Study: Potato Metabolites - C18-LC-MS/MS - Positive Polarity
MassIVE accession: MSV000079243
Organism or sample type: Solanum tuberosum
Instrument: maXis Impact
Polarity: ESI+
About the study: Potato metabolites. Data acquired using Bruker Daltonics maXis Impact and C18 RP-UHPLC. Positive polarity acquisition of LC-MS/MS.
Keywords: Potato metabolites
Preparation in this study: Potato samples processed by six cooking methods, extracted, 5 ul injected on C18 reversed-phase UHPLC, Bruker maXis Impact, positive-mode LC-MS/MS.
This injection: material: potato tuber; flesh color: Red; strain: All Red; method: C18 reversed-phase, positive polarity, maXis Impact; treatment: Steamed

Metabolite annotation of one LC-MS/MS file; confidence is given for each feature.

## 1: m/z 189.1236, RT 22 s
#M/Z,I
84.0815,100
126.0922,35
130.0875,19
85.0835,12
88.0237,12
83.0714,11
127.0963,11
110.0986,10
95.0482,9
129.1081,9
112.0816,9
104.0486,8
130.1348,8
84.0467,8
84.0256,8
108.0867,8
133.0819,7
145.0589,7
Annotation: Ion C8H17N2O3+, likely [M+H]+ of C8H16N2O3; structure open.
Peaks: 84.0815 = C5H10N+ | 95.0482 = C6H7O+ | 104.0486 = C7H6N+ | 126.0922 = C7H12NO+ | 130.0875 = C6H12NO2+
Ranked candidates for C8H16N2O3 [M+H]+: N-alpha-acetyllysine, CC(=O)NC(CCCCN)C(=O)O: 23% | none of these: 77%

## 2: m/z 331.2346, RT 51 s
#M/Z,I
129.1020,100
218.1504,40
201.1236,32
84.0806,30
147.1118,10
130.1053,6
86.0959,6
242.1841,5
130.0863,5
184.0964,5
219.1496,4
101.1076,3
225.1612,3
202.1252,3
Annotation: The ion is C15H31N4O4+.
Peaks: 84.0806 = C5H10N+ | 86.0959 = C5H12N+ | 130.0863 = C6H12NO2+ | 147.1118 = C6H15N2O2+ | 184.0964 = C9H14NO3+ | 201.1236 = C9H17N2O3+ | 218.1504 = C9H20N3O3+ | 219.1496 = C13H19N2O+

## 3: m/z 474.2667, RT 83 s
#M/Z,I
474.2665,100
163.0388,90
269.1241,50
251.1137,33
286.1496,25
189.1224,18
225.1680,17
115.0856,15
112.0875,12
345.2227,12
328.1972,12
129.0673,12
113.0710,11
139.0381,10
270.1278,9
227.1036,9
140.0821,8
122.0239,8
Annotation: Ion C19H36N7O7+, likely [M+H]+ of C19H35N7O7; structure open.
Peaks: 112.0875 = C5H10N3+ | 113.0710 = C5H9N2O+ | 115.0856 = C5H11N2O+ | 122.0239 = C6H4NO2+ | 139.0381 = C7H7O3+ | 140.0821 = C6H10N3O+ | 163.0388 = C9H7O3+ | 189.1224 = C8H17N2O3+ | 225.1680 = C6H21N6O3+ | 269.1241 = C11H17N4O4+ | 286.1496 = C11H20N5O4+ | 328.1972 = C14H26N5O4+ | 345.2227 = C14H29N6O4+ | 474.2665 = C19H36N7O7+ precursor

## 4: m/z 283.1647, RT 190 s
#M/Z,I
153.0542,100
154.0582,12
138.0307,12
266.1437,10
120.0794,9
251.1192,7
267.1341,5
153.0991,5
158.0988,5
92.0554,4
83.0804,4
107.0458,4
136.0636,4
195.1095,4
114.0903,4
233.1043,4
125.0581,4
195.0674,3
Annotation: Ion C14H23N2O4+, likely [M+H]+ of C14H22N2O4; structure open.
Peaks: 107.0458 = C2H7N2O3+ | 138.0307 = C7H6O3+• | 153.0542 = C8H9O3+ | 267.1341 = C13H19N2O4+

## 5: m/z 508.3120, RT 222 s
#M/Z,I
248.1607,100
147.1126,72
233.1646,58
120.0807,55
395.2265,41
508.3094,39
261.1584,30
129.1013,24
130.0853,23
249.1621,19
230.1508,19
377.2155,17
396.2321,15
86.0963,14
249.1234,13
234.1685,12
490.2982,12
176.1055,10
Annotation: Ion C25H42N5O6+, likely [M+H]+ of C25H41N5O6; structure open. Class: Polypeptides.
Peaks: 86.0963 = C5H12N+ | 130.0853 = C6H12NO2+ | 147.1126 = C6H15N2O2+ | 230.1508 = C10H20N3O3+ | 233.1646 = C14H21N2O+ | 248.1607 = C10H22N3O4+ | 249.1234 = C13H17N2O3+ | 261.1584 = C15H21N2O2+ | 377.2155 = C19H29N4O4+ | 395.2265 = C19H31N4O5+ | 490.2982 = C25H40N5O5+ | 508.3094 = C25H42N5O6+ precursor
Ranked candidates for C25H41N5O6 [M+H]+: CCC(C)C(N)C(=O)NC(Cc1ccccc1)C(=O)NC(C(=O)NC(CCCCN)C(=O)O)C(C)O (in silico): 12% | none of these: 88%
